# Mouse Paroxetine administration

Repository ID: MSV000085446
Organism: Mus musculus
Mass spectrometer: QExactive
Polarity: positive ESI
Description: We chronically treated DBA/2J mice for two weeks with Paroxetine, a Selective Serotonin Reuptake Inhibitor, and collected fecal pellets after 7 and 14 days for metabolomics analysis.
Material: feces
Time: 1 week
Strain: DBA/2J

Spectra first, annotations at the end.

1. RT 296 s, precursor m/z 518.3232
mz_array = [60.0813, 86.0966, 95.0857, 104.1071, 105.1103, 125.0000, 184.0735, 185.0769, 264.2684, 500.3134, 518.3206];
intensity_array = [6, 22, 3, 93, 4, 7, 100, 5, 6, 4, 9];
ion = ["C3H10N+", "C5H12N+", "", "C5H14NO+", "", "C2H6O4P+", "C5H15NO4P+", "", "C18H34N+", "", "C26H49NO7P+ precursor"]
2. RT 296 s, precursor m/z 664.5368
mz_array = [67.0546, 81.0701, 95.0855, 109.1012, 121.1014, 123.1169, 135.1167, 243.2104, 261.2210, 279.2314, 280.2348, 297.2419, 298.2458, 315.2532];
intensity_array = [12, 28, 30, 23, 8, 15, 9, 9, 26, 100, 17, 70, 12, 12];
ion = ["C5H7+", "C6H9+", "C7H11+", "C8H13+", "C9H13+", "C9H15+", "C10H15+", "C18H27+", "C18H29O+", "C18H31O2+", "", "C18H33O3+", "", "C18H35O4+"]
3. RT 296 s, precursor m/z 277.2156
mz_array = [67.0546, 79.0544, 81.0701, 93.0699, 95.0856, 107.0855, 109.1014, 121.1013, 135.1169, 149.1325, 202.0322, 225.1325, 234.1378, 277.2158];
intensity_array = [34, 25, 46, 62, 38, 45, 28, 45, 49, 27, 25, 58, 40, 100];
ion = ["C5H7+", "C6H7+ (loss of C12H22O2)", "C6H9+ (loss of C12H20O2)", "C7H9+ (loss of C11H20O2)", "C7H11+ (loss of C11H18O2)", "C8H11+ (loss of C10H18O2)", "C8H13+ (loss of C10H16O2)", "C9H13+ (loss of C9H16O2)", "C10H15+ (loss of C8H14O2)", "C11H17+ (loss of C7H12O2)", "", "", "", "C18H29O2+ precursor"]
4. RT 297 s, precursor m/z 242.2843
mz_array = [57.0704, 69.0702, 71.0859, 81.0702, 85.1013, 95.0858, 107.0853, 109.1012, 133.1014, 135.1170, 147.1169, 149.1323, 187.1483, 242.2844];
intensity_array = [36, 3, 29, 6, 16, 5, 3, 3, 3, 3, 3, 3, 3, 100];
ion = ["C4H9+ (loss of C12H27N)", "C5H9+ (loss of C11H27N)", "C5H11+ (loss of C11H25N)", "", "C6H13+ (loss of C10H23N)", "", "", "", "", "", "", "", "", "C16H36N+ precursor"]
5. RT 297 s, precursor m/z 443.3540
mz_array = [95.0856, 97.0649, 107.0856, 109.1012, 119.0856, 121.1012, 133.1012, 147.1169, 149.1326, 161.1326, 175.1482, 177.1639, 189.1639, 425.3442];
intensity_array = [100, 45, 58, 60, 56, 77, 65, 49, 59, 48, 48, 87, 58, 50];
ion = ["C7H11+", "C6H9O+", "C8H11+", "C8H13+", "C9H11+", "C9H13+", "C10H13+", "C11H15+", "C11H17+", "C12H17+", "C13H19+", "C13H21+", "C14H21+", "C29H45O2+ (loss of H2O)"]

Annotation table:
1 (518.3232): LPC 18:3, C26H48NO7P, [M+H]+; lysophosphatidylcholine by its class-specific fragments.
2 (664.5368): Likely formula C36H70O9 ([M+NH4]+, ion C36H74NO9+). Likely class: Fatty Acyls.
3 (277.2156): Ion formula C18H29O2+; adduct and structure open.
4 (242.2843): Ion formula C16H36N+; adduct and structure open. Likely class: Organonitrogen compounds.
5 (443.3540): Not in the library, but it fragments like 22-Hydoxy-2-hopen-1-one (CC(C)(O)C1CCC2(C)C1CCC1(C)C2CCC2C3(C)C(=O)C=CC(C)(C)C3CCC21C) offset by +1.9793 = +O -CH2. Ion C29H47O3+, neutral C29H46O3. The scaffold is a hypothesis.
